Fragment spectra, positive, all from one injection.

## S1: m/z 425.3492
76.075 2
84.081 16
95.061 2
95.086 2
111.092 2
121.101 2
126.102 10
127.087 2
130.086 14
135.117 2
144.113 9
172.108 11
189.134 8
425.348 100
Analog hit: FA 16:1 amide of arginine | [M+H]+ | delta +14.0157 | +CH2. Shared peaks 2, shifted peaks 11. Ion C23H45N4O3+, neutral C23H44N4O3. Treat the relationship as a lead only. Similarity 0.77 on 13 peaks. Retention 8.7 min.
Peaks:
- 425.348 C23H45N4O3+ (precursor)
- 189.134 C7H17N4O2+
- 172.108 C7H14N3O2+
- 144.113 C6H14N3O+
- 135.117 C10H15+
- 130.086 C6H12NO2+
- 127.087 C6H11N2O+
- 126.102 C6H12N3+
- 121.101 C9H13+
- 111.092 C6H11N2+
- 95.086 C7H11+
- 95.061 C5H7N2+
- 84.081 C5H10N+

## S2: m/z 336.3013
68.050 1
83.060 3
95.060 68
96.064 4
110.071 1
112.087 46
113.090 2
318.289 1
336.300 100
Likely formula C20H37N3O ([M+H]+, ion C20H38N3O+). Likely class: Fatty Acyls. Retention 8.8 min.
Peaks:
- 336.300 C20H38N3O+ (precursor)
- 112.087 C5H10N3+
- 95.060 C5H7N2+
- 83.060 C4H7N2+

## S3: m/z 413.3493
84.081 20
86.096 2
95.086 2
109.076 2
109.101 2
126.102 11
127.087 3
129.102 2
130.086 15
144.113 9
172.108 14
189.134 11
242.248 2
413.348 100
Level 3: related to the [M+H]+ ion of Arg-C15:0, CCCCCCCCCCCCCCC(=O)NC(CCCNC(=N)N)C(=O)O, with +CH2 (+14.0157 Da). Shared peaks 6, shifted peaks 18. So [M+H]+ of C22H44N4O3. Reads as one more CH2 (methylated form or homolog). The link is tentative. Retention 8.8 min.
Peaks:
- 413.348 C22H45N4O3+ (precursor)
- 242.248 C15H32NO+
- 189.134 C7H17N4O2+
- 172.108 C7H14N3O2+
- 144.113 C6H14N3O+
- 130.086 C6H12NO2+
- 129.102 C6H13N2O+
- 127.087 C6H11N2O+
- 126.102 C6H12N3+
- 109.101 C8H13+
- 109.076 C6H9N2+
- 95.086 C7H11+
- 86.096 C5H12N+
- 84.081 C5H10N+

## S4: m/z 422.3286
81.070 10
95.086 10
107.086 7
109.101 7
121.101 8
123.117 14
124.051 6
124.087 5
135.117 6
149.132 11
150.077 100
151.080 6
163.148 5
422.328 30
Likely formula C26H40N5 ([M]+, ion C26H40N5+). Retention 9.1 min.
Peaks:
- 422.328 C26H40N5+ (precursor)
- 163.148 C12H19+
- 150.077 C6H8N5+
- 149.132 C11H17+
- 135.117 C10H15+
- 124.087 C6H10N3+
- 123.117 C9H15+
- 121.101 C9H13+
- 109.101 C8H13+
- 107.086 C8H11+
- 95.086 C7H11+
- 81.070 C6H9+
Structure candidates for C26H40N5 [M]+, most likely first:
- 17% CC(=CC[n+]1cn(C)c2ncnc(N)c21)CCC1(C)C(C)CCC2(C)C(C)=CCCC21
- 13% CC(=CCn1c[n+](C)c2ncnc(N)c21)CCC1(C)C2=CCCC(C)(C)C2CCC1C
- 12% CC(=CCn1c[n+](C)c2c(N)ncnc21)CCC1(C)C(C)CCC2(C)C(C)=CCCC21
- 7% agelasine D, C=C1CCC2C(C)(C)CCCC2(C)C1CCC(C)=CCn1c[n+](C)c2ncnc(N)c21
- 7% CC(=CC[N+]1=CN(C)c2nncc(N)c21)CCC1(C)C2=CCCC(C)(C)C2CCC1C
- 44% none of these

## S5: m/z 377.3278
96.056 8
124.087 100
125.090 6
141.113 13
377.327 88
Likely formula C22H40N4O ([M+H]+, ion C22H41N4O+). Retention 9.1 min.
Peaks:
- 377.327 C22H41N4O+ (precursor)
- 141.113 C6H13N4+
- 124.087 C6H10N3+
- 96.056 C4H6N3+
Structure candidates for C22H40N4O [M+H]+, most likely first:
- 21% CCCCCCC=CCCCCCCCC(=O)NCCCc1cnc(N)[nH]1 (in silico)
- 79% none of these

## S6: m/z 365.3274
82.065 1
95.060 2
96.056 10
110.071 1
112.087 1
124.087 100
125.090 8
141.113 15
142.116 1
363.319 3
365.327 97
Likely formula C21H40N4O ([M+H]+, ion C21H41N4O+). Retention 9.2 min.
Peaks:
- 365.327 C21H41N4O+ (precursor)
- 141.113 C6H13N4+
- 124.087 C6H10N3+
- 96.056 C4H6N3+
Structure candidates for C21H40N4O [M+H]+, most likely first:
- 17% CCCCCCCCCCCCCCC(=O)NCCCc1cnc(N)[nH]1 (in silico)
- 83% none of these

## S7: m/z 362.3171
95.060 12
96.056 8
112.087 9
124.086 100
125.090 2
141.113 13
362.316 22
Composition C22H40N3O+; not identified further. Retention 9.2 min.
Peaks:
- 362.316 C22H40N3O+ (precursor)
- 124.086 C6H10N3+
- 112.087 C5H10N3+
- 96.056 C4H6N3+
- 95.060 C5H7N2+
Structure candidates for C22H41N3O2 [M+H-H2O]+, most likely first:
- 23% 2-(hexadecylamino)-3-(1H-imidazol-5-yl)propanoic acid, CCCCCCCCCCCCCCCCNC(Cc1cnc[nH]1)C(=O)O
- 77% none of these

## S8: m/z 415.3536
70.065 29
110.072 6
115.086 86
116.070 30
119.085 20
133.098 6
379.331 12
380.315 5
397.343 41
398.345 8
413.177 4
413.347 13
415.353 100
Likely formula C23H46N2O4 ([M+H]+, ion C23H47N2O4+). Likely class: Carboxylic acids and derivatives. Retention 9.3 min.
Peaks:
- 397.343 C23H45N2O3+
- 380.315 C23H42NO3+
- 379.331 C23H43N2O2+
- 133.098 C5H13N2O2+
- 119.085 C9H11+
- 116.070 C5H10NO2+
- 115.086 C5H11N2O+
- 70.065 C4H8N+
Structure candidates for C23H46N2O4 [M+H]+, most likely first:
- 19% 3-hydroxyoctadecanoyl ornithine, CCCCCCCCCCCCCCCC(O)CC(=O)NC(CCCN)C(=O)O
- 81% none of these

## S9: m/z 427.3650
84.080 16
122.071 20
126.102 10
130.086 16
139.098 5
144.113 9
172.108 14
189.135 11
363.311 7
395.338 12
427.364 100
Likely formula C23H46N4O3 ([M+H]+, ion C23H47N4O3+). Likely class: Carboxylic acids and derivatives. Retention 9.4 min.
Peaks:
- 427.364 C23H47N4O3+ (precursor)
- 395.338 C22H43N4O2+
- 363.311 C21H39N4O+
- 189.135 C7H17N4O2+
- 172.108 C7H14N3O2+
- 144.113 C6H14N3O+
- 139.098 C6H11N4+
- 130.086 C6H12NO2+
- 126.102 C6H12N3+
- 122.071 C6H8N3+
- 84.080 C5H10N+
Structure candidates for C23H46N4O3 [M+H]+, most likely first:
- 19% CCCCCCCCCCCCCCCC(=O)NC(CCCCN=C(N)N)C(=O)O (in silico)
- 7% CCCCCCCCCCCCCCCC(=O)N(C)C(CCCN=C(N)N)C(=O)O
- 5% CCCCCCCCCCCCCCCC(=O)NC(CCCN=C(N)N)C(=O)OC
- 69% none of these

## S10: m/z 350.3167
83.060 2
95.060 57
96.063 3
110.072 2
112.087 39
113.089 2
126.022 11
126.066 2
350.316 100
Likely formula C21H39N3O ([M+H]+, ion C21H40N3O+). Likely class: Fatty Acyls. Retention 9.4 min.
Peaks:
- 350.316 C21H40N3O+ (precursor)
- 112.087 C5H10N3+
- 95.060 C5H7N2+

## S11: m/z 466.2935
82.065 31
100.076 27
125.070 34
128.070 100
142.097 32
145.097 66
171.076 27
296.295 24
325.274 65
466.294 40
LPE 17:1, C22H44NO7P, [M+H]+; lysophosphatidylethanolamine by its class-specific fragments. Retention 9.5 min.
Peaks:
- 466.294 C22H45NO7P+ (precursor)
- 325.274 C20H37O3+
- 296.295 C19H38NO+
- 128.070 C6H10NO2+
- 100.076 C5H10NO+
- 82.065 C5H8N+

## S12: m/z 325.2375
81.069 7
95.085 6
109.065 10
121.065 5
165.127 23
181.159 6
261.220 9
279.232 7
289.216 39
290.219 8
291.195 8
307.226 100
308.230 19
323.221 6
Likely formula C19H32O4 ([M+H]+, ion C19H33O4+). Retention 9.7 min.
Peaks:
- 307.226 C19H31O3+
- 291.195 C18H27O3+
- 289.216 C19H29O2+
- 279.232 C18H31O2+
- 261.220 C18H29O+
- 165.127 C11H17O+
- 121.065 C8H9O+
- 109.065 C7H9O+
- 95.085 C7H11+
- 81.069 C6H9+

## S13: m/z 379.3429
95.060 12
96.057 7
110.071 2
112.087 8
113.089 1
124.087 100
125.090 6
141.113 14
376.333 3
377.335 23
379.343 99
Likely formula C22H42N4O ([M+H]+, ion C22H43N4O+). Likely class: Fatty Acyls. Retention 10.0 min.
Peaks:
- 379.343 C22H43N4O+ (precursor)
- 141.113 C6H13N4+
- 124.087 C6H10N3+
- 112.087 C5H10N3+
- 95.060 C5H7N2+
Structure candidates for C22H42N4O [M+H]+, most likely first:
- 20% CCCCCCCCCCCCCCCC(=O)NCCCc1cnc(N)[nH]1 (in silico)
- 80% none of these

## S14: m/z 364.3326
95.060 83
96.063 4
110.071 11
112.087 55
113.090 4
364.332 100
Likely formula C22H41N3O ([M+H]+, ion C22H42N3O+). Likely class: Fatty Acyls. Retention 10.1 min.
Peaks:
- 364.332 C22H42N3O+ (precursor)
- 112.087 C5H10N3+
- 110.071 C5H8N3+
- 95.060 C5H7N2+

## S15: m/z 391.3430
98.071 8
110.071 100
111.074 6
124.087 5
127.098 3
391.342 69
Likely formula C23H42N4O ([M+H]+, ion C23H43N4O+). Retention 10.4 min.
Peaks:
- 391.342 C23H43N4O+ (precursor)
- 124.087 C6H10N3+
- 110.071 C5H8N3+
- 98.071 C4H8N3+
Structure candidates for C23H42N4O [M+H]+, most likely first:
- 18% CCCCCCCCC=CCCCCCCCC(=O)NCCc1cnc(N)[nH]1 (in silico)
- 82% none of these

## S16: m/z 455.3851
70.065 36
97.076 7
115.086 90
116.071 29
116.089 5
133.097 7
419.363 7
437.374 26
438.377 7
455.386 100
Likely formula C26H50N2O4 ([M+H]+, ion C26H51N2O4+). Retention 10.7 min.
Peaks:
- 455.386 C26H51N2O4+ (precursor)
- 437.374 C26H49N2O3+
- 419.363 C26H47N2O2+
- 133.097 C5H13N2O2+
- 116.071 C5H10NO2+
- 115.086 C5H11N2O+
- 97.076 C5H9N2+
- 70.065 C4H8N+

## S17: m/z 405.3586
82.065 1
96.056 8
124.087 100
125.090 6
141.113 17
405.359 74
Likely formula C24H44N4O ([M+H]+, ion C24H45N4O+). Retention 10.8 min.
Peaks:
- 405.359 C24H45N4O+ (precursor)
- 141.113 C6H13N4+
- 124.087 C6H10N3+
- 96.056 C4H6N3+
Structure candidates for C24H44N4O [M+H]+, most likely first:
- 20% CCCCCCCCC=CCCCCCCCC(=O)NCCCc1cnc(N)[nH]1 (in silico)
- 80% none of these

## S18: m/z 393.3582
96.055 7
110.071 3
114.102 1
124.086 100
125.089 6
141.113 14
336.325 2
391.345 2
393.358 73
Likely formula C23H44N4O ([M+H]+, ion C23H45N4O+). Retention 10.9 min.
Peaks:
- 393.358 C23H45N4O+ (precursor)
- 141.113 C6H13N4+
- 124.086 C6H10N3+
- 96.055 C4H6N3+
Structure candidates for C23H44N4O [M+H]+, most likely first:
- 22% CCCCCCCCCCCCCCCCC(=O)NCCCc1cnc(N)[nH]1 (in silico)
- 78% none of these

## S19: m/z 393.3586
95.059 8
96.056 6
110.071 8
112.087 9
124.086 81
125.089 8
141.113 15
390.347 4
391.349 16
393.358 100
Likely formula C23H44N4O ([M+H]+, ion C23H45N4O+). Retention 11.3 min.
Peaks:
- 393.358 C23H45N4O+ (precursor)
- 141.113 C6H13N4+
- 124.086 C6H10N3+
- 112.087 C5H10N3+
- 110.071 C5H8N3+
- 96.056 C4H6N3+
- 95.059 C5H7N2+
Structure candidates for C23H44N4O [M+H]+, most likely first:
- 22% CCCCCCCCCCCCCCCCC(=O)NCCCc1cnc(N)[nH]1 (in silico)
- 78% none of these

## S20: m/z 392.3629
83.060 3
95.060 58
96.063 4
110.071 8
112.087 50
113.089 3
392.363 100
Likely formula C24H45N3O ([M+H]+, ion C24H46N3O+). Likely class: Fatty Acyls. Retention 11.7 min.
Peaks:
- 392.363 C24H46N3O+ (precursor)
- 112.087 C5H10N3+
- 110.071 C5H8N3+
- 95.060 C5H7N2+
- 83.060 C4H7N2+

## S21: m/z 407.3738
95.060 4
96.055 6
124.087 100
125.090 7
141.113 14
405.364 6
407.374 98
Likely formula C24H46N4O ([M+H]+, ion C24H47N4O+). Retention 11.8 min.
Peaks:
- 407.374 C24H47N4O+ (precursor)
- 141.113 C6H13N4+
- 124.087 C6H10N3+
- 96.055 C4H6N3+
- 95.060 C5H7N2+
Structure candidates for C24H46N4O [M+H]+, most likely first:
- 19% CCCCCCCCCCCCCCCCCC(=O)NCCCc1cnc(N)[nH]1 (in silico)
- 81% none of these

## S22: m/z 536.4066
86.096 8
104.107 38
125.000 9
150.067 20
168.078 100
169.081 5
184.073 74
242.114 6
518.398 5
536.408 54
Composition C28H59NO6P+; not identified further. Retention 12.3 min.
Peaks:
- 536.408 C28H59NO6P+ (precursor)
- 518.398 C28H57NO5P+
- 242.114 C8H21NO5P+
- 184.073 C5H15NO4P+
- 168.078 C5H15NO3P+
- 125.000 C2H6O4P+
- 104.107 C5H14NO+
- 86.096 C5H12N+

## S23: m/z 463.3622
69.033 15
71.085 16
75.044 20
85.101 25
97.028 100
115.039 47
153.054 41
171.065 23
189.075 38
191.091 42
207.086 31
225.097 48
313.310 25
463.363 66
Likely formula C25H50O7 ([M+H]+, ion C25H51O7+). Retention 12.5 min.
Peaks:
- 463.363 C25H51O7+ (precursor)
- 313.310 C20H41O2+
- 225.097 C8H17O7+
- 207.086 C8H15O6+
- 191.091 C8H15O5+
- 189.075 C8H13O5+
- 171.065 C8H11O4+
- 153.054 C8H9O3+
- 115.039 C5H7O3+
- 97.028 C5H5O2+
- 85.101 C6H13+
- 75.044 C3H7O2+
- 71.085 C5H11+
- 69.033 C4H5O+
Structure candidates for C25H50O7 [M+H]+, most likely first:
- 26% sacrotride A, CCCCCCC(C)CCCCCCCCCOCC(O)COC1C(O)C(O)C(O)C1O
- 13% CC(C)CCCCCCCCCCCCCCOCC(O)COC1C(O)C(O)C(O)C1O
- 61% none of these

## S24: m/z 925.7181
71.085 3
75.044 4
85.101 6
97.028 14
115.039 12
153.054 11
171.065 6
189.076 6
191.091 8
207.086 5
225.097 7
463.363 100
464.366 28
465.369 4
Composition C50H101O14+; not identified further. Retention 12.5 min.
Peaks:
- 463.363 C25H51O7+
- 225.097 C8H17O7+
- 207.086 C8H15O6+
- 191.091 C8H15O5+
- 189.076 C8H13O5+
- 171.065 C8H11O4+
- 153.054 C8H9O3+
- 115.039 C5H7O3+
- 97.028 C5H5O2+
- 85.101 C6H13+
- 75.044 C3H7O2+

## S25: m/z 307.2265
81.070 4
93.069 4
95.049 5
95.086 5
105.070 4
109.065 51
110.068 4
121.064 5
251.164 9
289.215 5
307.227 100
Composition C19H31O3+; not identified further. Retention 12.8 min.
Peaks:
- 307.227 C19H31O3+ (precursor)
- 289.215 C19H29O2+
- 251.164 C15H23O3+
- 121.064 C8H9O+
- 109.065 C7H9O+
- 105.070 C8H9+
- 95.086 C7H11+
- 95.049 C6H7O+
- 93.069 C7H9+
- 81.070 C6H9+

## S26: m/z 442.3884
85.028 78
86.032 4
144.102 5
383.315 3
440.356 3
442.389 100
Level 3: CAR 19:0 | C26H51NO4 | [M+H]+. The spectrum gives chain length, not branching or attachment site. Retention 12.9 min.
Peaks:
- 442.389 C26H52NO4+ (precursor)
- 144.102 C7H14NO2+
- 85.028 C4H5O2+

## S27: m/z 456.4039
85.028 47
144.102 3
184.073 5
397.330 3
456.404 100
Composition C27H54NO4+; not identified further. Likely class: Fatty Acyls. Retention 13.9 min.
Peaks:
- 456.404 C27H54NO4+ (precursor)
- 397.330 C24H45O4+
- 144.102 C7H14NO2+
- 85.028 C4H5O2+

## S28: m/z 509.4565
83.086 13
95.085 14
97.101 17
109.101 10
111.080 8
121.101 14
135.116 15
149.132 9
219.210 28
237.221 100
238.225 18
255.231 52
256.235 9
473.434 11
Composition C32H61O4+; not identified further. Retention 14.0 min.
Peaks:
- 473.434 C32H57O2+
- 255.231 C16H31O2+
- 237.221 C16H29O+
- 219.210 C16H27+
- 149.132 C11H17+
- 135.116 C10H15+
- 121.101 C9H13+
- 111.080 C7H11O+
- 109.101 C8H13+
- 97.101 C7H13+
- 95.085 C7H11+
- 83.086 C6H11+

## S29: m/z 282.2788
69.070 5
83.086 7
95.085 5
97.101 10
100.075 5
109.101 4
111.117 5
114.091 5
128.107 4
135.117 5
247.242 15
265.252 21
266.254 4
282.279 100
Composition C18H36NO+; not identified further. Likely class: Fatty Acyls. Retention 14.0 min.
Peaks:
- 282.279 C18H36NO+ (precursor)
- 265.252 C18H33O+
- 247.242 C18H31+
- 135.117 C10H15+
- 128.107 C7H14NO+
- 114.091 C6H12NO+
- 111.117 C8H15+
- 109.101 C8H13+
- 100.075 C5H10NO+
- 97.101 C7H13+
- 95.085 C7H11+
- 83.086 C6H11+
- 69.070 C5H9+

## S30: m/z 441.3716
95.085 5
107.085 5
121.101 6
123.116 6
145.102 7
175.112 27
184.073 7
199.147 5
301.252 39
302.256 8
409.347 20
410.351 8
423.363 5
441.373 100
Composition C30H49O2+; not identified further. Retention 14.0 min.
Peaks:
- 441.373 C30H49O2+ (precursor)
- 423.363 C30H47O+
- 409.347 C29H45O+
- 301.252 C21H33O+
- 199.147 C15H19+
- 175.112 C12H15O+
- 145.102 C11H13+
- 123.116 C9H15+
- 121.101 C9H13+
- 107.085 C8H11+
- 95.085 C7H11+

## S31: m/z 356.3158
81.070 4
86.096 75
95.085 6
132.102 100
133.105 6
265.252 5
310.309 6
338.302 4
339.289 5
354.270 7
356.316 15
[M+H]+ of C21H41NO3; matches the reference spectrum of CCCCCCCCCCCCCCC(=O)NC(CC(C)C)C(=O)O. Branching and double-bond position are not determined by this spectrum. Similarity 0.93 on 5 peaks. Retention 14.2 min.
Peaks:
- 356.316 C21H42NO3+ (precursor)
- 310.309 C20H40NO+
- 132.102 C6H14NO2+
- 95.085 C7H11+
- 86.096 C5H12N+
- 81.070 C6H9+

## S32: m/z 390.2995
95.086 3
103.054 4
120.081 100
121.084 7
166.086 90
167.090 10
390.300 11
Putatively Phe-C15:0 (C24H39NO3, [M+H]+): CCCCCCCCCCCCCCC(=O)NC(Cc1ccccc1)C(=O)O Chain, branch and double-bond positions are not determined. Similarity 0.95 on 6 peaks. Retention 14.2 min.
Peaks:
- 390.300 C24H40NO3+ (precursor)
- 166.086 C9H12NO2+
- 120.081 C8H10N+
- 103.054 C8H7+
- 95.086 C7H11+

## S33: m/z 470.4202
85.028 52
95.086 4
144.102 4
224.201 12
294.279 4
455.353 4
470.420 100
Composition C28H56NO4+; not identified further. Likely class: Fatty Acyls. Retention 14.3 min.
Peaks:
- 470.420 C28H56NO4+ (precursor)
- 294.279 C19H36NO+
- 224.201 C14H26NO+
- 144.102 C7H14NO2+
- 95.086 C7H11+
- 85.028 C4H5O2+

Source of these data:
Source: Iotrochota (sponge)
Extract: dichloromethane-methanol (1:1)
Setting: Solomon Islands
Method: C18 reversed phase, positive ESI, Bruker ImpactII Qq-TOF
Material: frozen sponge tissue
Title: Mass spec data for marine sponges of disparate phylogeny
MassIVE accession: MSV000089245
